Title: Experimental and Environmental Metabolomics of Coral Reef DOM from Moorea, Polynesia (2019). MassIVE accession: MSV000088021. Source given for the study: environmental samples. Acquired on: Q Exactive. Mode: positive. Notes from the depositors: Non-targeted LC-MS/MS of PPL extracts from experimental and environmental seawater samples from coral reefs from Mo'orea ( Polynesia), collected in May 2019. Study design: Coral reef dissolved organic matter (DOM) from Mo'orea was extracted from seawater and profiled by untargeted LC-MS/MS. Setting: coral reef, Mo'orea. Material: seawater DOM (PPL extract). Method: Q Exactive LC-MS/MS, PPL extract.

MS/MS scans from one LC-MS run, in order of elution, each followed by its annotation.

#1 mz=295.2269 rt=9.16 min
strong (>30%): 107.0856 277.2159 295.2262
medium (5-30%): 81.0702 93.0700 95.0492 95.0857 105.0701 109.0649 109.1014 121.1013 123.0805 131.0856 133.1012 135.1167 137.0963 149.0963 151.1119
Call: The ion is C18H31O3+. Estimated probability 1.00.
Fragment ions: 81.0702 = C6H9+; 93.0700 = C7H9+; 95.0492 = C6H7O+; 95.0857 = C7H11+; 105.0701 = C8H9+; 107.0856 = C8H11+; 109.0649 = C7H9O+; 109.1014 = C8H13+; 121.1013 = C9H13+; 123.0805 = C8H11O+; 131.0856 = C10H11+; 133.1012 = C10H13+; 135.1167 = C10H15+; 137.0963 = C9H13O+; 149.0963 = C10H13O+; 151.1119 = C10H15O+; 277.2159 = C18H29O2+; 295.2262 = precursor

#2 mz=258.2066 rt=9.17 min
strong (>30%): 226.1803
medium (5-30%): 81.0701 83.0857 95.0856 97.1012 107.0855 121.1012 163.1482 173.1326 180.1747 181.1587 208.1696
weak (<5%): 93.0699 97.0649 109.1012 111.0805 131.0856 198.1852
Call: The ion is C14H28NO3+. Estimated probability 1.00.
Fragment ions: 81.0701 = C6H9+; 83.0857 = C6H11+; 95.0856 = C7H11+; 97.1012 = C7H13+; 107.0855 = C8H11+; 121.1012 = C9H13+; 163.1482 = C12H19+; 173.1326 = C13H17+; 180.1747 = C12H22N+; 181.1587 = C12H21O+; 198.1852 = C12H24NO+; 208.1696 = C13H22NO+; 226.1803 = C13H24NO2+

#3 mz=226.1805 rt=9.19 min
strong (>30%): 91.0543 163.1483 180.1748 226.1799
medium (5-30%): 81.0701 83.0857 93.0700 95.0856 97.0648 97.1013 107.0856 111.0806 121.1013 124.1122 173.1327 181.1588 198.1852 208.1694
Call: Level 3: related to the [M+H-H2O]+ ion of Brassylic acid, O=C(O)CCCCCCCCCCCC(=O)O, with +HN -O (-0.9840 Da). (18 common, 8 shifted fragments) That gives C13H24NO2+. The formula is firmer than the structure. May be an in-source fragment of 2.
Fragment ions: 81.0701 = C6H9+; 83.0857 = C6H11+; 91.0543 = C7H7+; 93.0700 = C7H9+; 95.0856 = C7H11+; 97.0648 = C6H9O+; 97.1013 = C7H13+; 107.0856 = C8H11+; 111.0806 = C7H11O+; 121.1013 = C9H13+; 124.1122 = C8H14N+; 163.1483 = C12H19+; 173.1327 = C13H17+; 180.1748 = C12H22N+; 181.1588 = C12H21O+; 208.1694 = C13H22NO+; 226.1799 = precursor

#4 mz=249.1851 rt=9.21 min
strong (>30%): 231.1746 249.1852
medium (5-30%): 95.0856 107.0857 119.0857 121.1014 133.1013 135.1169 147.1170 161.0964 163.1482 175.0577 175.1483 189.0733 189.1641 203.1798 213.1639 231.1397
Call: Ion C16H25O2+, likely [M+H]+ of C16H24O2; structure open. Estimated probability 0.80.
Fragment ions: 95.0856 = C7H11+; 107.0857 = C8H11+; 119.0857 = C9H11+; 121.1014 = C9H13+; 133.1013 = C10H13+; 135.1169 = C10H15+; 147.1170 = C11H15+; 161.0964 = C11H13O+; 163.1482 = C12H19+; 175.1483 = C13H19+; 189.1641 = C14H21+; 203.1798 = C15H23+; 213.1639 = C16H21+; 231.1746 = C16H23O+; 249.1852 = precursor

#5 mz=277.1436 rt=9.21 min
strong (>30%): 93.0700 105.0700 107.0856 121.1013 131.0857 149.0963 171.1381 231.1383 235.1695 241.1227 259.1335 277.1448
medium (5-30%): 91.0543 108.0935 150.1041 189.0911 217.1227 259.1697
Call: The ion is C16H21O4+. Estimated probability 1.00.
Fragment ions: 91.0543 = C7H7+; 93.0700 = C7H9+; 105.0700 = C8H9+; 107.0856 = C8H11+; 121.1013 = C9H13+; 131.0857 = C10H11+; 149.0963 = C10H13O+; 150.1041 = C10H14O+•; 189.0911 = C12H13O2+; 217.1227 = C14H17O2+; 231.1383 = C15H19O2+; 241.1227 = C16H17O2+; 259.1335 = C16H19O3+; 277.1448 = precursor

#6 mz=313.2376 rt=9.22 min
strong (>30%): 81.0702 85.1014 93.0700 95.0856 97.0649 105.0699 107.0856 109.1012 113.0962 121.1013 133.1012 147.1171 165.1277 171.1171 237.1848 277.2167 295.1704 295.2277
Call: The ion is C18H33O4+. Estimated probability 0.99.
Fragment ions: 81.0702 = C6H9+; 85.1014 = C6H13+; 93.0700 = C7H9+; 95.0856 = C7H11+; 97.0649 = C6H9O+; 105.0699 = C8H9+; 107.0856 = C8H11+; 109.1012 = C8H13+; 113.0962 = C7H13O+; 121.1013 = C9H13+; 133.1012 = C10H13+; 147.1171 = C11H15+; 165.1277 = C11H17O+; 171.1171 = C13H15+; 237.1848 = C15H25O2+; 277.2167 = C18H29O2+; 295.2277 = C18H31O3+

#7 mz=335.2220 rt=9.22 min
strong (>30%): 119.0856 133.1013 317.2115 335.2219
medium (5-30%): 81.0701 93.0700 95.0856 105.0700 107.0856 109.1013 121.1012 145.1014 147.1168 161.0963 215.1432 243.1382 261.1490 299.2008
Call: The ion is C20H31O4+. Estimated probability 1.00.
Fragment ions: 81.0701 = C6H9+; 93.0700 = C7H9+; 95.0856 = C7H11+; 105.0700 = C8H9+; 107.0856 = C8H11+; 109.1013 = C8H13+; 119.0856 = C9H11+; 121.1012 = C9H13+; 133.1013 = C10H13+; 145.1014 = C11H13+; 147.1168 = C11H15+; 161.0963 = C11H13O+; 215.1432 = C15H19O+; 261.1490 = C16H21O3+; 299.2008 = C20H27O2+; 317.2115 = C20H29O3+; 335.2219 = precursor

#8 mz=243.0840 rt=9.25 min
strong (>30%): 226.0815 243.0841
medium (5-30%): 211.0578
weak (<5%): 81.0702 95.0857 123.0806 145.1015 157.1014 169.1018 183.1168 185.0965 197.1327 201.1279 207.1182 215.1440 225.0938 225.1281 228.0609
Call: Ion C15H15OS+, likely [M+H]+ of C15H14OS; structure open. Estimated probability 0.90.
Fragment ions: 211.0578 = C14H11S+; 226.0815 = C15H14S+•; 243.0841 = precursor
Candidates for C15H14OS [M+H]+, with the chance of each: 9,9-dimethylthioxanthene 10-oxide, CC1(C)c2ccccc2S(=O)c2ccccc21, p=0.10; 2,7-dimethyl-9H-thioxanthene 10-oxide, Cc1ccc2c(c1)Cc1cc(C)ccc1S2=O, p=0.07; 2-ethyl-8-methyldibenzothiophene 5-oxide, CCc1ccc2c(c1)-c1cc(C)ccc1S2=O, p=0.04; 1,2-dimethyl-9H-thioxanthene 10-oxide, Cc1ccc2c(c1C)Cc1ccccc1S2=O, p=0.04; none of these, p=0.75

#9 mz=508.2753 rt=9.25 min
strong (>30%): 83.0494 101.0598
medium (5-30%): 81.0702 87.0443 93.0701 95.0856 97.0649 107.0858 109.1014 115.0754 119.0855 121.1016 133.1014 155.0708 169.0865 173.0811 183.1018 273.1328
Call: Ion C23H42NO11+, likely [M+NH4]+ of C23H38O11; structure open. Estimated probability 0.97.
Fragment ions: 81.0702 = C6H9+; 83.0494 = C5H7O+; 87.0443 = C4H7O2+; 93.0701 = C7H9+; 95.0856 = C7H11+; 97.0649 = C6H9O+; 101.0598 = C5H9O2+; 107.0858 = C8H11+; 109.1014 = C8H13+; 115.0754 = C6H11O2+; 119.0855 = C9H11+; 121.1016 = C9H13+; 133.1014 = C10H13+; 155.0708 = C8H11O3+; 169.0865 = C9H13O3+; 173.0811 = C8H13O4+; 183.1018 = C10H15O3+; 273.1328 = C13H21O6+

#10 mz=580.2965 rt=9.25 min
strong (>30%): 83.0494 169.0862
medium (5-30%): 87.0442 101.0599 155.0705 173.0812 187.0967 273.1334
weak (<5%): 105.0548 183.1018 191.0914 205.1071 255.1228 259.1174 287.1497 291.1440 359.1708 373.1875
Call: Ion C26H46NO13+, likely [M+NH4]+ of C26H42O13; structure open. Likely class: Carboxylic acids and derivatives. Estimated probability 1.00.
Fragment ions: 83.0494 = C5H7O+; 87.0442 = C4H7O2+; 101.0599 = C5H9O2+; 155.0705 = C8H11O3+; 169.0862 = C9H13O3+; 173.0812 = C8H13O4+; 187.0967 = C9H15O4+; 191.0914 = C8H15O5+; 255.1228 = C13H19O5+; 273.1334 = C13H21O6+

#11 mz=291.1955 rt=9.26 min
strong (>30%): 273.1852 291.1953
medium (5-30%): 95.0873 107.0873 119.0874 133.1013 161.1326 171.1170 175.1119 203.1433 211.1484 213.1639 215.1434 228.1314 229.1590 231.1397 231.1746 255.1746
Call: Ion C18H27O3+, likely [M+H]+ of C18H26O3; structure open. Estimated probability 0.97.
Fragment ions: 133.1013 = C10H13+; 161.1326 = C12H17+; 171.1170 = C13H15+; 175.1119 = C12H15O+; 203.1433 = C14H19O+; 211.1484 = C16H19+; 213.1639 = C16H21+; 215.1434 = C15H19O+; 229.1590 = C16H21O+; 231.1746 = C16H23O+; 255.1746 = C18H23O+; 273.1852 = C18H25O2+; 291.1953 = precursor

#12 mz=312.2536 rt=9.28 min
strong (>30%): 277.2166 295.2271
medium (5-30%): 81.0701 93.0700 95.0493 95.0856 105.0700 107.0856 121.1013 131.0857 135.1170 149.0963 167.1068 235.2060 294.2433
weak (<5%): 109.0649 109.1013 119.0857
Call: The ion is C18H34NO3+. Estimated probability 1.00.
Fragment ions: 81.0701 = C6H9+; 93.0700 = C7H9+; 95.0493 = C6H7O+; 95.0856 = C7H11+; 105.0700 = C8H9+; 107.0856 = C8H11+; 109.0649 = C7H9O+; 109.1013 = C8H13+; 119.0857 = C9H11+; 121.1013 = C9H13+; 131.0857 = C10H11+; 135.1170 = C10H15+; 149.0963 = C10H13O+; 167.1068 = C10H15O2+; 235.2060 = C16H27O+; 277.2166 = C18H29O2+; 294.2433 = C18H32NO2+; 295.2271 = C18H31O3+

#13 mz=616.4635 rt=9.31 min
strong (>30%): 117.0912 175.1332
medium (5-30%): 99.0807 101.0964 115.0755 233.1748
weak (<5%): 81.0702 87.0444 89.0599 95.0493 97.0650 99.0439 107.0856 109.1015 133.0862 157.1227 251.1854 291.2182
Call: [M+NH4]+ of C30H62O11: PPG (10), CC(O)COC(C)COC(C)COC(C)COC(C)COC(C)COC(C)COC(C)COC(C)COC(C)CO, or an isomer much like it. Likely class: Organooxygen compounds. Estimated probability 0.94.
Fragment ions: 97.0650 = C6H9O+; 99.0807 = C6H11O+; 101.0964 = C6H13O+; 115.0755 = C6H11O2+; 117.0912 = C6H13O2+; 175.1332 = C9H19O3+; 233.1748 = C12H25O4+
Candidates for C30H62O11 [M+NH4]+, with the chance of each: PPG (10), CC(O)COC(C)COC(C)COC(C)COC(C)COC(C)COC(C)COC(C)COC(C)COC(C)CO, p=0.47; CC(O)COC(C)COC(C)COC(C)COC(C)COCC(C)OCC(C)OCC(C)OCC(C)OCC(C)O, p=0.10; none of these, p=0.43

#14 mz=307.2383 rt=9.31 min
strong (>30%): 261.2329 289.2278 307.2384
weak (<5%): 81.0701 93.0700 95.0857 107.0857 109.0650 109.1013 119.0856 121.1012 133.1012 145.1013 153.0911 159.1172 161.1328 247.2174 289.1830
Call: The ion is C18H31N2O2+. Estimated probability 0.99.
Fragment ions: 261.2329 = C17H29N2+; 289.2278 = C18H29N2O+; 307.2384 = precursor

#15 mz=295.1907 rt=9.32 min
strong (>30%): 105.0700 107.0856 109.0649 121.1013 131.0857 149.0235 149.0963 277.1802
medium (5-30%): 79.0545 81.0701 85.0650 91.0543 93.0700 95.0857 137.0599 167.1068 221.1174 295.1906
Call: The ion is C17H27O4+. Estimated probability 1.00.
Fragment ions: 79.0545 = C6H7+; 81.0701 = C6H9+; 85.0650 = C5H9O+; 91.0543 = C7H7+; 93.0700 = C7H9+; 95.0857 = C7H11+; 105.0700 = C8H9+; 107.0856 = C8H11+; 109.0649 = C7H9O+; 121.1013 = C9H13+; 131.0857 = C10H11+; 137.0599 = C8H9O2+; 149.0235 = C8H5O3+; 149.0963 = C10H13O+; 167.1068 = C10H15O2+; 221.1174 = C13H17O3+; 277.1802 = C17H25O3+; 295.1906 = precursor

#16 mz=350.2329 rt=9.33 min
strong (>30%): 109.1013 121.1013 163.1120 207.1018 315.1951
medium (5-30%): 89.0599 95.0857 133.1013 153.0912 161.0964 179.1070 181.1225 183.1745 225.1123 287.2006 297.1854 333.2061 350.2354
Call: Ion C20H32NO4+, likely [M+NH4]+ of C20H28O4; structure open. Estimated probability 0.99.
Fragment ions: 95.0857 = C7H11+; 109.1013 = C8H13+; 121.1013 = C9H13+; 133.1013 = C10H13+; 153.0912 = C9H13O2+; 161.0964 = C11H13O+; 163.1120 = C11H15O+; 179.1070 = C11H15O2+; 181.1225 = C11H17O2+; 183.1745 = C12H23O+; 207.1018 = C12H15O3+; 225.1123 = C12H17O4+; 287.2006 = C19H27O2+; 297.1854 = C20H25O2+; 315.1951 = C20H27O3+; 333.2061 = C20H29O4+; 350.2354 = precursor

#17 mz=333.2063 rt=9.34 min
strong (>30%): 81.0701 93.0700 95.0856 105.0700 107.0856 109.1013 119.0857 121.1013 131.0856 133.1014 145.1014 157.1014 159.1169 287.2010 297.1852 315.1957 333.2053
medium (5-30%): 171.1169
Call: The ion is C20H29O4+. Estimated probability 1.00.
Fragment ions: 81.0701 = C6H9+; 93.0700 = C7H9+; 95.0856 = C7H11+; 105.0700 = C8H9+; 107.0856 = C8H11+; 109.1013 = C8H13+; 119.0857 = C9H11+; 121.1013 = C9H13+; 131.0856 = C10H11+; 133.1014 = C10H13+; 145.1014 = C11H13+; 157.1014 = C12H13+; 159.1169 = C12H15+; 171.1169 = C13H15+; 287.2010 = C19H27O2+; 297.1852 = C20H25O2+; 315.1957 = C20H27O3+; 333.2053 = precursor

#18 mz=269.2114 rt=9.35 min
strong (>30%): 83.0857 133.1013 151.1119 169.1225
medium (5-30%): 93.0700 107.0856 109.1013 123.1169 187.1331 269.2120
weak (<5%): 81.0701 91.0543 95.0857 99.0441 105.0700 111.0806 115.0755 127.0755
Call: The ion is C16H29O3+. Estimated probability 0.99.
Fragment ions: 81.0701 = C6H9+; 83.0857 = C6H11+; 91.0543 = C7H7+; 93.0700 = C7H9+; 105.0700 = C8H9+; 107.0856 = C8H11+; 109.1013 = C8H13+; 123.1169 = C9H15+; 133.1013 = C10H13+; 151.1119 = C10H15O+; 169.1225 = C10H17O2+; 187.1331 = C10H19O3+; 269.2120 = precursor

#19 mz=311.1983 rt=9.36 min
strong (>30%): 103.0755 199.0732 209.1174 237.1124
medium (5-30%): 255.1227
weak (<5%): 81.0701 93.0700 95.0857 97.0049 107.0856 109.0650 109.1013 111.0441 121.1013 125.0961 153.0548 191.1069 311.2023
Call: Unknown.

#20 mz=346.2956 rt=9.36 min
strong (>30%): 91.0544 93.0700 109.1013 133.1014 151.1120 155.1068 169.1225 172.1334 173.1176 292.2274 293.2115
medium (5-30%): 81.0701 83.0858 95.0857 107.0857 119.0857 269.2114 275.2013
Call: Ion formula probably C19H40NO4+. Estimated probability 0.62.
Fragment ions: 81.0701 = C6H9+; 83.0858 = C6H11+; 91.0544 = C7H7+; 93.0700 = C7H9+; 95.0857 = C7H11+; 107.0857 = C8H11+; 109.1013 = C8H13+; 119.0857 = C9H11+; 133.1014 = C10H13+; 151.1120 = C10H15O+; 155.1068 = C9H15O2+; 169.1225 = C10H17O2+; 172.1334 = C9H18NO2+; 173.1176 = C9H17O3+; 269.2114 = C16H29O3+

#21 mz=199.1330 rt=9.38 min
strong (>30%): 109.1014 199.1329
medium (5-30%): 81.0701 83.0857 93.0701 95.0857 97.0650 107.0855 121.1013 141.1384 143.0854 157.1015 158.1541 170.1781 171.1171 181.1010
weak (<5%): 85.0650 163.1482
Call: The ion is C11H19O3+. Estimated probability 1.00.
Fragment ions: 81.0701 = C6H9+; 83.0857 = C6H11+; 85.0650 = C5H9O+; 93.0701 = C7H9+; 95.0857 = C7H11+; 97.0650 = C6H9O+; 107.0855 = C8H11+; 109.1014 = C8H13+; 121.1013 = C9H13+; 199.1329 = precursor

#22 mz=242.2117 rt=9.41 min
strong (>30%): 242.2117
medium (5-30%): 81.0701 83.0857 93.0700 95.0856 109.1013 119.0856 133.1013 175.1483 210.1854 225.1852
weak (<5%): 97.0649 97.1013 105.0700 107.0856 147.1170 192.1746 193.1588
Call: The ion is C14H28NO2+. Estimated probability 1.00.
Fragment ions: 81.0701 = C6H9+; 83.0857 = C6H11+; 93.0700 = C7H9+; 95.0856 = C7H11+; 97.0649 = C6H9O+; 97.1013 = C7H13+; 105.0700 = C8H9+; 107.0856 = C8H11+; 109.1013 = C8H13+; 119.0856 = C9H11+; 133.1013 = C10H13+; 147.1170 = C11H15+; 175.1483 = C13H19+; 192.1746 = C13H22N+; 193.1588 = C13H21O+; 210.1854 = C13H24NO+; 225.1852 = C14H25O2+; 242.2117 = precursor

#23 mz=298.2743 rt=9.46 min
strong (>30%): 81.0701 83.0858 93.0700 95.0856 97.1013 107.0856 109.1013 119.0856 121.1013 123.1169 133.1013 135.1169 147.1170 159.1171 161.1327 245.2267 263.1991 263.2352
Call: The ion is C18H36NO2+. Likely class: Fatty Acyls. Estimated probability 1.00.
Fragment ions: 81.0701 = C6H9+; 83.0858 = C6H11+; 93.0700 = C7H9+; 95.0856 = C7H11+; 97.1013 = C7H13+; 107.0856 = C8H11+; 109.1013 = C8H13+; 119.0856 = C9H11+; 121.1013 = C9H13+; 123.1169 = C9H15+; 133.1013 = C10H13+; 135.1169 = C10H15+; 147.1170 = C11H15+; 159.1171 = C12H15+; 161.1327 = C12H17+; 245.2267 = C18H29+
Candidates for C18H35NO2 [M+H]+, with the chance of each: CCCCCCCCCC(=O)CCCCCCCC(N)=O (in silico), p=0.17; 8-(3-octyloxiran-2-yl)octanamide, CCCCCCCCC1OC1CCCCCCCC(N)=O, p=0.04; none of these, p=0.79

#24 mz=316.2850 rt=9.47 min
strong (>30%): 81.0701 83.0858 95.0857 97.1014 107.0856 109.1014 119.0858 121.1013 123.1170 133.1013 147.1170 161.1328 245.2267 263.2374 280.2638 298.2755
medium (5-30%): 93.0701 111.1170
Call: The ion is C18H38NO3+. Estimated probability 1.00.
Fragment ions: 81.0701 = C6H9+; 83.0858 = C6H11+; 93.0701 = C7H9+; 95.0857 = C7H11+; 97.1014 = C7H13+; 107.0856 = C8H11+; 109.1014 = C8H13+; 111.1170 = C8H15+; 119.0858 = C9H11+; 121.1013 = C9H13+; 123.1170 = C9H15+; 133.1013 = C10H13+; 147.1170 = C11H15+; 161.1328 = C12H17+; 245.2267 = C18H29+; 263.2374 = C18H31O+; 280.2638 = C18H34NO+

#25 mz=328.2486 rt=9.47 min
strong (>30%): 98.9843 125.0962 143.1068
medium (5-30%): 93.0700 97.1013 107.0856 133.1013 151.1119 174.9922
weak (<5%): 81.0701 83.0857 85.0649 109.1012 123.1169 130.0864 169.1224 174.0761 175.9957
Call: Ion C18H34NO4+, likely [M+NH4]+ of C18H30O4; structure open. Estimated probability 0.90.
Fragment ions: 85.0649 = C5H9O+; 93.0700 = C7H9+; 97.1013 = C7H13+; 107.0856 = C8H11+; 125.0962 = C8H13O+; 133.1013 = C10H13+; 143.1068 = C8H15O2+; 151.1119 = C10H15O+; 169.1224 = C10H17O2+

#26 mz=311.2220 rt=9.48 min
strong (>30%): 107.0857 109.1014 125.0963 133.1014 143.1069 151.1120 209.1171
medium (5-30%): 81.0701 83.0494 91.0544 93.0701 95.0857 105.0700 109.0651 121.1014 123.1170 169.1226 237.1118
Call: The ion is C18H31O4+. Estimated probability 1.00.
Fragment ions: 81.0701 = C6H9+; 83.0494 = C5H7O+; 91.0544 = C7H7+; 93.0701 = C7H9+; 95.0857 = C7H11+; 105.0700 = C8H9+; 107.0857 = C8H11+; 109.0651 = C7H9O+; 109.1014 = C8H13+; 121.1014 = C9H13+; 123.1170 = C9H15+; 125.0963 = C8H13O+; 133.1014 = C10H13+; 143.1069 = C8H15O2+; 151.1120 = C10H15O+; 169.1226 = C10H17O2+; 209.1171 = C12H17O3+

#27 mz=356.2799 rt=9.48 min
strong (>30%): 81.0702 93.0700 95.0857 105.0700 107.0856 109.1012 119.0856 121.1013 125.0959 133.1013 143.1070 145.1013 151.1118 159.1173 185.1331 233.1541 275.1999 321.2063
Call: Ion C20H38NO4+, likely [M+NH4]+ of C20H34O4; structure open. Estimated probability 0.97.
Fragment ions: 81.0702 = C6H9+; 93.0700 = C7H9+; 95.0857 = C7H11+; 105.0700 = C8H9+; 107.0856 = C8H11+; 109.1012 = C8H13+; 119.0856 = C9H11+; 121.1013 = C9H13+; 125.0959 = C8H13O+; 133.1013 = C10H13+; 143.1070 = C8H15O2+; 145.1013 = C11H13+; 151.1118 = C10H15O+; 159.1173 = C12H15+; 185.1331 = C14H17+

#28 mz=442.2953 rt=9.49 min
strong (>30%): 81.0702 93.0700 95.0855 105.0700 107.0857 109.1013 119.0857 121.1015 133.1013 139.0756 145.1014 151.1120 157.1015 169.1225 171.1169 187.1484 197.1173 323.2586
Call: Ion formula probably C27H40NO4+. Estimated probability 0.81.
Fragment ions: 81.0702 = C6H9+; 93.0700 = C7H9+; 95.0855 = C7H11+; 105.0700 = C8H9+; 107.0857 = C8H11+; 109.1013 = C8H13+; 119.0857 = C9H11+; 121.1015 = C9H13+; 133.1013 = C10H13+; 139.0756 = C8H11O2+; 145.1014 = C11H13+; 151.1120 = C10H15O+; 157.1015 = C12H13+; 169.1225 = C10H17O2+; 171.1169 = C13H15+; 187.1484 = C14H19+; 197.1173 = C11H17O3+; 323.2586 = C20H35O3+

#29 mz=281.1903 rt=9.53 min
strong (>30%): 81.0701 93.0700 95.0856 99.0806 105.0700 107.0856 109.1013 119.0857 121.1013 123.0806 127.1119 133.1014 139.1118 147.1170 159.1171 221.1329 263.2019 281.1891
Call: The ion is C20H25O+. Estimated probability 1.00.
Fragment ions: 81.0701 = C6H9+; 93.0700 = C7H9+; 95.0856 = C7H11+; 99.0806 = C6H11O+; 105.0700 = C8H9+; 107.0856 = C8H11+; 109.1013 = C8H13+; 119.0857 = C9H11+; 121.1013 = C9H13+; 123.0806 = C8H11O+; 127.1119 = C8H15O+; 133.1014 = C10H13+; 139.1118 = C9H15O+; 147.1170 = C11H15+; 159.1171 = C12H15+; 221.1329 = C17H17+; 281.1891 = precursor
